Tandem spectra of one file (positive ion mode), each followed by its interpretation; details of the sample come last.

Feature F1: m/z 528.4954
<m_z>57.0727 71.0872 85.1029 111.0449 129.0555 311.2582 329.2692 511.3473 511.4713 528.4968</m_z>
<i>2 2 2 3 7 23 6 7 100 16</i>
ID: Likely formula C32H62O4 ([M+NH4]+, ion C32H66NO4+). Class: Fatty Acyls. Confidence 0.92. RT 447 s.
Peak formulas, by exact mass: 129.0555 C6H9O3+; 329.2692 C19H37O4+ loss of C13H29N; 511.4713 C32H63O4+ loss of NH3; 528.4968 precursor
Candidates for C32H62O4 [M+NH4]+, with the chance of each: ditridecyl hexanedioate, CCCCCCCCCCCCCOC(=O)CCCCC(=O)OCCCCCCCCCCCCC 0.11; bis(11-methyldodecyl) hexanedioate, CC(C)CCCCCCCCCCOC(=O)CCCCC(=O)OCCCCCCCCCCC(C)C 0.07; other 0.82

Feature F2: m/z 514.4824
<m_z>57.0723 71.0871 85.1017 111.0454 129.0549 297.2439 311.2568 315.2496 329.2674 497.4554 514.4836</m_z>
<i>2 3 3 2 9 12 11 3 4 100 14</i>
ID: Likely formula C31H60O4 ([M+NH4]+, ion C31H64NO4+). Class: Fatty Acyls. Confidence 0.98. RT 428 s.
Peak formulas, by exact mass: 129.0549 C6H9O3+; 497.4554 C31H61O4+ loss of NH3; 514.4836 precursor

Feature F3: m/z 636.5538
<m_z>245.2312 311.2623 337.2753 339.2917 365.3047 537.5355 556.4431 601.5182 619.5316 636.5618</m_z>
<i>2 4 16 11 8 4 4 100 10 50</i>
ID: Likely formula C39H70O5 ([M+NH4]+, ion C39H74NO5+). Class: Glycerolipids. Confidence 0.98. RT 473 s.
Peak formulas, by exact mass: 337.2753 C21H37O3+; 365.3047 C23H41O3+; 601.5182 C39H69O4+ loss of H2O + NH3; 619.5316 C39H71O5+ loss of NH3; 636.5618 precursor

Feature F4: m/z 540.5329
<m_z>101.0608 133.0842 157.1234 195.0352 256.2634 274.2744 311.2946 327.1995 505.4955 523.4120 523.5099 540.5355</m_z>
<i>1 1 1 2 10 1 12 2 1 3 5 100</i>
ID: Composition C34H70NO3+; not identified further. Confidence 0.96. RT 494 s.
Peak formulas, by exact mass: 101.0608 C5H9O2+; 157.1234 C9H17O2+; 256.2634 C16H34NO+; 274.2744 C16H36NO2+; 311.2946 C20H39O2+; 505.4955 C34H65O2+ loss of H2O + NH3; 523.5099 C34H67O3+ loss of NH3; 540.5355 precursor

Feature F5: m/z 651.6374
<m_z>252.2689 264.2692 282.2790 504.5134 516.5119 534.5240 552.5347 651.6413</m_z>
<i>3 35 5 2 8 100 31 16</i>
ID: Lipid Cer 41:2;O2 (C41H79NO3, [M+NH4]+); chains and positions are not fixed. Confidence 0.91. RT 435 s.
Peak formulas, by exact mass: 264.2692 C18H34N+; 282.2790 C18H36NO+; 534.5240 C35H68NO2+ loss of C6H15NO; 552.5347 C35H70NO3+ loss of C6H13N; 651.6413 precursor

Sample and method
Source: Homo sapiens
Study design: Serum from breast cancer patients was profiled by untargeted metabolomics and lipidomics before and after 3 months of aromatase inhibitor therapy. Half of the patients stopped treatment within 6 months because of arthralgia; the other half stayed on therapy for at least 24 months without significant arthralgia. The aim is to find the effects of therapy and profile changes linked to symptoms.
Material: lipid standards
Method: positive mode
Run type: standard
Dataset: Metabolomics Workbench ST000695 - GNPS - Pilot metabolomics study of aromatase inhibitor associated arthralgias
